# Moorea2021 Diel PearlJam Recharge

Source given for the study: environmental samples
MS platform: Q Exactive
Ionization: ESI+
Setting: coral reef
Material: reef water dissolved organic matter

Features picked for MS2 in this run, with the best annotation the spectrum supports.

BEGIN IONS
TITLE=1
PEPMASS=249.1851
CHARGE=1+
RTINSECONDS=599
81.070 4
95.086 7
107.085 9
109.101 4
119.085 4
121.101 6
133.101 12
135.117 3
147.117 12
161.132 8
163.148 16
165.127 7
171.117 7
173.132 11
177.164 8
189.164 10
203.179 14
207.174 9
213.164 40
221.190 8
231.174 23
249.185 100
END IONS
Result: Ion C16H25O2+, likely [M+H]+ of C16H24O2; structure open.
Peak assignments: 81.070 C6H9+; 95.086 C7H11+; 107.085 C8H11+; 109.101 C8H13+; 119.085 C9H11+; 121.101 C9H13+; 133.101 C10H13+; 135.117 C10H15+; 147.117 C11H15+; 161.132 C12H17+; 163.148 C12H19+; 165.127 C11H17O+; 171.117 C13H15+; 173.132 C13H17+; 177.164 C13H21+; 189.164 C14H21+; 203.179 C15H23+; 207.174 C14H23O+; 213.164 C16H21+; 221.190 C15H25O+; 231.174 C16H23O+; 249.185 precursor

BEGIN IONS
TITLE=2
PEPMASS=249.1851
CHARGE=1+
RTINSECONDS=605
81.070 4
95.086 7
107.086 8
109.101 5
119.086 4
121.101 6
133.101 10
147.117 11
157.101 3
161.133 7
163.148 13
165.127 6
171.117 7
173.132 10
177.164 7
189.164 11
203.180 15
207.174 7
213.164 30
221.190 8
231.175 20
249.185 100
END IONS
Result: The ion is C16H25O2+.
Peak assignments: 81.070 C6H9+; 95.086 C7H11+; 107.086 C8H11+; 109.101 C8H13+; 119.086 C9H11+; 121.101 C9H13+; 133.101 C10H13+; 147.117 C11H15+; 161.133 C12H17+; 163.148 C12H19+; 165.127 C11H17O+; 171.117 C13H15+; 173.132 C13H17+; 177.164 C13H21+; 189.164 C14H21+; 203.180 C15H23+; 207.174 C14H23O+; 213.164 C16H21+; 221.190 C15H25O+; 231.175 C16H23O+; 249.185 precursor

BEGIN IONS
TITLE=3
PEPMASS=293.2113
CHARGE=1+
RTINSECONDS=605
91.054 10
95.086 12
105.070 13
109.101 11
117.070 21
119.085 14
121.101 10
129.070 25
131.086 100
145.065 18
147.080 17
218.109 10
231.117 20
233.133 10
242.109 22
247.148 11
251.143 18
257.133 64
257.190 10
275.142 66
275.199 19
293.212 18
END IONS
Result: The ion is C18H29O3+.
Peak assignments: 91.054 C7H7+; 95.086 C7H11+; 105.070 C8H9+; 109.101 C8H13+; 117.070 C9H9+; 119.085 C9H11+; 121.101 C9H13+; 129.070 C10H9+; 131.086 C10H11+; 145.065 C10H9O+; 147.080 C10H11O+; 257.190 C18H25O+; 293.212 precursor

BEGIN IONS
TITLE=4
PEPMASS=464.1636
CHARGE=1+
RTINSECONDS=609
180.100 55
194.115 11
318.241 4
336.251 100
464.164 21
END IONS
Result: No annotation.

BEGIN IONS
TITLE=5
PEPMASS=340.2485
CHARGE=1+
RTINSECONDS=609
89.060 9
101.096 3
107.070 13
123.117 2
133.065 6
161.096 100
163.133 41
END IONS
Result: The ion is C19H34NO4+.
Peak assignments: 107.070 C4H11O3+; 133.065 C9H9O+; 161.096 C11H13O+; 163.133 C8H19O3+

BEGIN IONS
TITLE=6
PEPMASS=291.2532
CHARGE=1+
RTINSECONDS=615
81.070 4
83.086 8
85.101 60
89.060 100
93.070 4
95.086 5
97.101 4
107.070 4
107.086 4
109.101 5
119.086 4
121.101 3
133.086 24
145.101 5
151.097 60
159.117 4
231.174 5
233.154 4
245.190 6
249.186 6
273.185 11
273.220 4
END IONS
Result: Ion C16H35O4+, likely [M+H]+ of C16H34O4; structure open.
Possible structures for C16H34O4 [M+H]+ (probability): 2-[2-(2-decoxyethoxy)ethoxy]ethanol, CCCCCCCCCCOCCOCCOCCO 0.30; 2-[2-[2-(8-methylnonoxy)ethoxy]ethoxy]ethanol, CC(C)CCCCCCCOCCOCCOCCO 0.16; 2-[2-[2-(7-methylnonoxy)ethoxy]ethoxy]ethanol, CCC(C)CCCCCCOCCOCCOCCO 0.06; 2-[2-[2-(3-methylnonoxy)ethoxy]ethoxy]ethanol, CCCCCCC(C)CCOCCOCCOCCO 0.06; other 0.42
Peak assignments: 81.070 C6H9+; 83.086 C6H11+; 85.101 C6H13+; 95.086 C7H11+; 109.101 C8H13+; 119.086 C9H11+; 151.097 C6H15O4+

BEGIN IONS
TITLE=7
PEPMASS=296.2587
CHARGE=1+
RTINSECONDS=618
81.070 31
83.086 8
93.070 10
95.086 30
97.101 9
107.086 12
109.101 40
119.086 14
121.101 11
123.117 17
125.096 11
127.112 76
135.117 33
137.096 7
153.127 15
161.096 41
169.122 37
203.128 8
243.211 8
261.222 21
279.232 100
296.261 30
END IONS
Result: The ion is C18H34NO2+.
Peak assignments: 81.070 C6H9+; 83.086 C6H11+; 93.070 C7H9+; 95.086 C7H11+; 97.101 C7H13+; 107.086 C8H11+; 109.101 C8H13+; 119.086 C9H11+; 121.101 C9H13+; 123.117 C9H15+; 125.096 C8H13O+; 127.112 C8H15O+; 135.117 C10H15+; 137.096 C9H13O+; 153.127 C10H17O+; 161.096 C11H13O+; 169.122 C10H17O2+; 243.211 C18H27+; 261.222 C18H29O+; 279.232 C18H31O2+; 296.261 precursor

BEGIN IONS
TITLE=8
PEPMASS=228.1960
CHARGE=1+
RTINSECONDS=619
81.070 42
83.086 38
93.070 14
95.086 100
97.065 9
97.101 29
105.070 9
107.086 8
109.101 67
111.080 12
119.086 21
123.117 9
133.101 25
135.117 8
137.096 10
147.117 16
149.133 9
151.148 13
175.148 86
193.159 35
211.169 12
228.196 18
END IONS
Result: The ion is C13H26NO2+. Likely class: Fatty Acyls.
Peak assignments: 81.070 C6H9+; 83.086 C6H11+; 93.070 C7H9+; 95.086 C7H11+; 97.065 C6H9O+; 97.101 C7H13+; 105.070 C8H9+; 107.086 C8H11+; 109.101 C8H13+; 111.080 C7H11O+; 119.086 C9H11+; 123.117 C9H15+; 133.101 C10H13+; 135.117 C10H15+; 147.117 C11H15+; 149.133 C11H17+; 151.148 C11H19+; 175.148 C13H19+; 193.159 C13H21O+; 211.169 C13H23O2+; 228.196 precursor

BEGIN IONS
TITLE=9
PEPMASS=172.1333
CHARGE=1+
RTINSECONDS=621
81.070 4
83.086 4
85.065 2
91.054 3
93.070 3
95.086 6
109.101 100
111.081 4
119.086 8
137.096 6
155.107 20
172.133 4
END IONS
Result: Ion C9H18NO2+, likely [M+NH4]+ of C9H14O2; structure open.
Peak assignments: 83.086 C6H11+; 95.086 C7H11+; 109.101 C8H13+; 111.081 C7H11O+; 119.086 C9H11+; 137.096 C9H13O+; 155.107 C9H15O2+; 172.133 precursor

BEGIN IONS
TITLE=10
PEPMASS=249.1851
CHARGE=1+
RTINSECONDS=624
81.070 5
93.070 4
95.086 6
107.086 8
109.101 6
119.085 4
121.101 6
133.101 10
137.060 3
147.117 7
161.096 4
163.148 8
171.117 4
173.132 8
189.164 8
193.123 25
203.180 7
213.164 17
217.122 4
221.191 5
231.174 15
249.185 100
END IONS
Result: The ion is C16H25O2+.
Peak assignments: 81.070 C6H9+; 93.070 C7H9+; 95.086 C7H11+; 107.086 C8H11+; 109.101 C8H13+; 119.085 C9H11+; 121.101 C9H13+; 133.101 C10H13+; 137.060 C8H9O2+; 147.117 C11H15+; 161.096 C11H13O+; 163.148 C12H19+; 171.117 C13H15+; 173.132 C13H17+; 189.164 C14H21+; 193.123 C12H17O2+; 203.180 C15H23+; 213.164 C16H21+; 221.191 C15H25O+; 231.174 C16H23O+; 249.185 precursor

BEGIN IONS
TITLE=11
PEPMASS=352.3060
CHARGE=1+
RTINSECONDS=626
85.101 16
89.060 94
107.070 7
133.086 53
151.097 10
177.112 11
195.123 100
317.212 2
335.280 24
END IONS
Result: Ion C18H42NO5+, likely [M+NH4]+ of C18H38O5; structure open.
Possible structures for C18H38O5 [M+NH4]+ (probability): 2-[2-[2-(2-decoxyethoxy)ethoxy]ethoxy]ethanol, CCCCCCCCCCOCCOCCOCCOCCO 0.37; 2-[2-[2-[2-(8-methylnonoxy)ethoxy]ethoxy]ethoxy]ethanol, CC(C)CCCCCCCOCCOCCOCCOCCO 0.05; other 0.58
Peak assignments: 85.101 C6H13+; 107.070 C4H11O3+; 151.097 C6H15O4+; 195.123 C8H19O5+; 335.280 C18H39O5+

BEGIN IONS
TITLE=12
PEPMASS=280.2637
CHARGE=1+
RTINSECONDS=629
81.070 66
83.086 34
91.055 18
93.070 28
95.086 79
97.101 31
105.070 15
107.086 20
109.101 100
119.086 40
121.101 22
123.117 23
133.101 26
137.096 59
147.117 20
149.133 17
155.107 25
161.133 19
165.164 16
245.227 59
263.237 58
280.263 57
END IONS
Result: The ion is C18H34NO+.
Peak assignments: 81.070 C6H9+; 83.086 C6H11+; 91.055 C7H7+; 93.070 C7H9+; 95.086 C7H11+; 97.101 C7H13+; 105.070 C8H9+; 107.086 C8H11+; 109.101 C8H13+; 119.086 C9H11+; 121.101 C9H13+; 123.117 C9H15+; 133.101 C10H13+; 137.096 C9H13O+; 147.117 C11H15+; 149.133 C11H17+; 165.164 C12H21+; 245.227 C18H29+; 263.237 C18H31O+; 280.263 precursor

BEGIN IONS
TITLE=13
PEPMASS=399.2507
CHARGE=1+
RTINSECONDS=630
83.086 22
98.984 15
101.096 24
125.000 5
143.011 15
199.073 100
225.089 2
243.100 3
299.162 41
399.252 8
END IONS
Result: C18H39O7P, seen as [M+H]+. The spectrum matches Tri(butoxyethyl)phosphate, O(CCCC)CCOP(=O)(OCCOCCCC)OCCOCCCC (MSI level 2).
Peak assignments: 83.086 C6H11+; 98.984 H4O4P+; 101.096 C6H13O+ (piece *CCOCCCC); 125.000 C2H6O4P+; 143.011 C2H8O5P+; 199.073 C6H16O5P+; 225.089 C8H18O5P+; 243.100 C8H20O6P+; 299.162 C12H28O6P+ (piece *OP(=O)(OCCOCCCC)OCCOCCCC); 399.252 precursor

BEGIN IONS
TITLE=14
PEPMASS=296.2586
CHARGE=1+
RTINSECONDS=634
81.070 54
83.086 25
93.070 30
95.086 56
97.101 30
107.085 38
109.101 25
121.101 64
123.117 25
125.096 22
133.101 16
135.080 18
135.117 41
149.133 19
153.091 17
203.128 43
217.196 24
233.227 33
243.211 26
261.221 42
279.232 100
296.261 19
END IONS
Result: The ion is C18H34NO2+.
Peak assignments: 81.070 C6H9+; 83.086 C6H11+; 93.070 C7H9+; 95.086 C7H11+; 97.101 C7H13+; 107.085 C8H11+; 109.101 C8H13+; 121.101 C9H13+; 123.117 C9H15+; 125.096 C8H13O+; 133.101 C10H13+; 135.080 C9H11O+; 135.117 C10H15+; 149.133 C11H17+; 153.091 C9H13O2+; 217.196 C16H25+; 233.227 C17H29+; 243.211 C18H27+; 261.221 C18H29O+; 279.232 C18H31O2+; 296.261 precursor

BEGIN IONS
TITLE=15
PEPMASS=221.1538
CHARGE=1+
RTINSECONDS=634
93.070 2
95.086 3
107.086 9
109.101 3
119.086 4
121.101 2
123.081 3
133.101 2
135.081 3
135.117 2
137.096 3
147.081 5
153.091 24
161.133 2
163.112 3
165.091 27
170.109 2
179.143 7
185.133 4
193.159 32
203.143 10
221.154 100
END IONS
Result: The ion is C14H21O2+.
Peak assignments: 93.070 C7H9+; 95.086 C7H11+; 107.086 C8H11+; 109.101 C8H13+; 119.086 C9H11+; 121.101 C9H13+; 123.081 C8H11O+; 133.101 C10H13+; 135.081 C9H11O+; 135.117 C10H15+; 137.096 C9H13O+; 147.081 C10H11O+; 153.091 C9H13O2+; 161.133 C12H17+; 163.112 C11H15O+; 165.091 C10H13O2+; 179.143 C12H19O+; 185.133 C14H17+; 193.159 C13H21O+; 203.143 C14H19O+; 221.154 precursor

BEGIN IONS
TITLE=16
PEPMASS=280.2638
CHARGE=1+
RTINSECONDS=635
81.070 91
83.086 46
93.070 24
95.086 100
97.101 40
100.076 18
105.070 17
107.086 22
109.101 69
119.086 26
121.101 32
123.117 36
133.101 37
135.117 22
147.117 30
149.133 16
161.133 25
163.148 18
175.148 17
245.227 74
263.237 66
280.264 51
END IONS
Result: The ion is C18H34NO+.
Peak assignments: 81.070 C6H9+; 83.086 C6H11+; 93.070 C7H9+; 95.086 C7H11+; 97.101 C7H13+; 100.076 C5H10NO+; 105.070 C8H9+; 107.086 C8H11+; 109.101 C8H13+; 119.086 C9H11+; 121.101 C9H13+; 123.117 C9H15+; 133.101 C10H13+; 135.117 C10H15+; 147.117 C11H15+; 149.133 C11H17+; 163.148 C12H19+; 245.227 C18H29+; 263.237 C18H31O+; 280.264 precursor

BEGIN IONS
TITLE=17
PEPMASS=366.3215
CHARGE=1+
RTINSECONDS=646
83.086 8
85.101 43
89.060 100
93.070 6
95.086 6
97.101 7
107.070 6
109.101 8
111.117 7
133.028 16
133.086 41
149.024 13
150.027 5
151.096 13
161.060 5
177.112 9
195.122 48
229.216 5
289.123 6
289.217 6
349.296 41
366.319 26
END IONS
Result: Ion C19H44NO5+, likely [M+NH4]+ of C19H40O5; structure open.
Peak assignments: 83.086 C6H11+; 85.101 C6H13+; 93.070 C7H9+; 95.086 C7H11+; 97.101 C7H13+; 107.070 C4H11O3+; 109.101 C8H13+; 111.117 C8H15+; 151.096 C6H15O4+; 195.122 C8H19O5+; 349.296 C19H41O5+; 366.319 precursor

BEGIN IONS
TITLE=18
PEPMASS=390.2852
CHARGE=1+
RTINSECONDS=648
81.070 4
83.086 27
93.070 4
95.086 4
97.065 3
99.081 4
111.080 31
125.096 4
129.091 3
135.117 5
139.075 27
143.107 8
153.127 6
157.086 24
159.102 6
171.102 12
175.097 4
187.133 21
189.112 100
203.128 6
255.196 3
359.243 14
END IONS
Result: The ion is C20H40NO6+.
Peak assignments: 83.086 C6H11+; 95.086 C7H11+; 111.080 C7H11O+; 125.096 C8H13O+; 135.117 C10H15+; 139.075 C8H11O2+; 143.107 C8H15O2+; 153.127 C10H17O+; 157.086 C8H13O3+; 159.102 C8H15O3+; 171.102 C9H15O3+; 187.133 C10H19O3+; 189.112 C9H17O4+; 203.128 C10H19O4+; 359.243 C19H35O6+

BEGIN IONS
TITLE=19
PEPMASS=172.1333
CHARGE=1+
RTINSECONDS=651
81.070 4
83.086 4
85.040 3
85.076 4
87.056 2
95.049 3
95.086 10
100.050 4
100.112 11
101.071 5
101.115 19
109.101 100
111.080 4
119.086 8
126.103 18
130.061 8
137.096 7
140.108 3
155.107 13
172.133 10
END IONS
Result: The ion is C9H18NO2+.
Peak assignments: 81.070 C6H9+; 83.086 C6H11+; 95.086 C7H11+; 109.101 C8H13+; 111.080 C7H11O+; 119.086 C9H11+; 137.096 C9H13O+; 155.107 C9H15O2+; 172.133 precursor

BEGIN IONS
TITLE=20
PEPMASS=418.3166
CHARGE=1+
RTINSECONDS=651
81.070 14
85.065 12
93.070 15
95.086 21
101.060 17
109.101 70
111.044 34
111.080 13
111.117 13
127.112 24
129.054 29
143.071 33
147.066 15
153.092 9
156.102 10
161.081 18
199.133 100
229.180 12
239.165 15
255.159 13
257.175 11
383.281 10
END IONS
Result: Ion C22H44NO6+, likely [M+NH4]+ of C22H40O6; structure open.
Peak assignments: 81.070 C6H9+; 85.065 C5H9O+; 93.070 C7H9+; 95.086 C7H11+; 101.060 C5H9O2+; 109.101 C8H13+; 111.044 C6H7O2+; 111.080 C7H11O+; 111.117 C8H15+; 127.112 C8H15O+; 129.054 C6H9O3+; 143.071 C7H11O3+; 147.066 C6H11O4+; 153.092 C9H13O2+; 156.102 C8H14NO2+; 161.081 C7H13O4+; 199.133 C11H19O3+; 229.180 C13H25O3+; 257.175 C14H25O4+

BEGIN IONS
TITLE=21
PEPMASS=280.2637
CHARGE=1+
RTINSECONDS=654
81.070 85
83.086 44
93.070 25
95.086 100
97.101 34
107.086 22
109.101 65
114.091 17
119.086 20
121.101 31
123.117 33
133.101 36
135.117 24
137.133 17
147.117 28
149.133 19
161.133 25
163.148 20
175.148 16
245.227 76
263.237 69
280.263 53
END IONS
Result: The ion is C18H34NO+.
Peak assignments: 81.070 C6H9+; 83.086 C6H11+; 93.070 C7H9+; 95.086 C7H11+; 97.101 C7H13+; 107.086 C8H11+; 109.101 C8H13+; 114.091 C6H12NO+; 119.086 C9H11+; 121.101 C9H13+; 123.117 C9H15+; 133.101 C10H13+; 135.117 C10H15+; 137.133 C10H17+; 147.117 C11H15+; 149.133 C11H17+; 163.148 C12H19+; 245.227 C18H29+; 263.237 C18H31O+; 280.263 precursor

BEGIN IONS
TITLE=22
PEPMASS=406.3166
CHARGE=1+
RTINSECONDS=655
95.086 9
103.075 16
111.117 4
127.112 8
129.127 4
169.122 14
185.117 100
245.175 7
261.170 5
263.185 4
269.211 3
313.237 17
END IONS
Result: Ion C21H44NO6+, likely [M+NH4]+ of C21H40O6; structure open. Likely class: Fatty Acyls.
Peak assignments: 95.086 C7H11+; 103.075 C5H11O2+; 127.112 C8H15O+; 129.127 C8H17O+; 169.122 C10H17O2+; 185.117 C10H17O3+; 245.175 C13H25O4+; 261.170 C13H25O5+; 313.237 C18H33O4+

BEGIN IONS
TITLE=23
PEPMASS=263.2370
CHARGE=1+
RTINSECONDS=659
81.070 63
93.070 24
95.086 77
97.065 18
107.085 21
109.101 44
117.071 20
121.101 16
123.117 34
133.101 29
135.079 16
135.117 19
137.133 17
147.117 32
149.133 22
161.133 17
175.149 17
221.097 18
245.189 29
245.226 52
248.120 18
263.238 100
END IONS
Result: The ion is C18H31O+.
Peak assignments: 81.070 C6H9+; 93.070 C7H9+; 95.086 C7H11+; 97.065 C6H9O+; 107.085 C8H11+; 109.101 C8H13+; 117.071 C9H9+; 121.101 C9H13+; 123.117 C9H15+; 133.101 C10H13+; 135.117 C10H15+; 137.133 C10H17+; 147.117 C11H15+; 149.133 C11H17+; 161.133 C12H17+; 175.149 C13H19+; 245.226 C18H29+; 263.238 precursor

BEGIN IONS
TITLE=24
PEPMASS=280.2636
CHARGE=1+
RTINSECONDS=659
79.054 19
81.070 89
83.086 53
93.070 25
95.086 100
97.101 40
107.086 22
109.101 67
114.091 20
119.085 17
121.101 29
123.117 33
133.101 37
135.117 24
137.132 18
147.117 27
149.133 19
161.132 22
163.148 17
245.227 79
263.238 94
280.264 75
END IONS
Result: The ion is C18H34NO+. Likely class: Fatty Acyls.
Peak assignments: 79.054 C6H7+; 81.070 C6H9+; 83.086 C6H11+; 93.070 C7H9+; 95.086 C7H11+; 97.101 C7H13+; 107.086 C8H11+; 109.101 C8H13+; 114.091 C6H12NO+; 119.085 C9H11+; 121.101 C9H13+; 123.117 C9H15+; 133.101 C10H13+; 135.117 C10H15+; 137.132 C10H17+; 147.117 C11H15+; 149.133 C11H17+; 163.148 C12H19+; 245.227 C18H29+; 263.238 C18H31O+; 280.264 precursor

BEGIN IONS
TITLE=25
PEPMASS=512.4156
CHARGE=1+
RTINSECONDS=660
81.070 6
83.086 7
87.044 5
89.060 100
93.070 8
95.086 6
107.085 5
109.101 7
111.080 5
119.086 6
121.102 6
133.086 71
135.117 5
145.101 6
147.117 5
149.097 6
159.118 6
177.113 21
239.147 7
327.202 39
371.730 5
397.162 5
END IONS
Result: Ion C26H58NO8+, likely [M+NH4]+ of C26H54O8; structure open.
Possible structures for C26H54O8 [M+NH4]+ (probability): Dodecylheptaglycol, CCCCCCCCCCCCOCCOCCOCCOCCOCCOCCOCCO 0.30; CCCCCCCCCCC(C)OCCOCCOCCOCCOCCOCCOCCO (in silico) 0.05; other 0.65
Peak assignments: 81.070 C6H9+; 83.086 C6H11+; 87.044 C4H7O2+; 89.060 C4H9O2+; 93.070 C7H9+; 95.086 C7H11+; 107.085 C8H11+; 109.101 C8H13+; 111.080 C7H11O+; 119.086 C9H11+; 121.102 C9H13+; 133.086 C6H13O3+; 135.117 C10H15+; 145.101 C11H13+; 147.117 C11H15+; 149.097 C10H13O+; 159.118 C12H15+; 177.113 C8H17O4+; 327.202 C14H31O8+
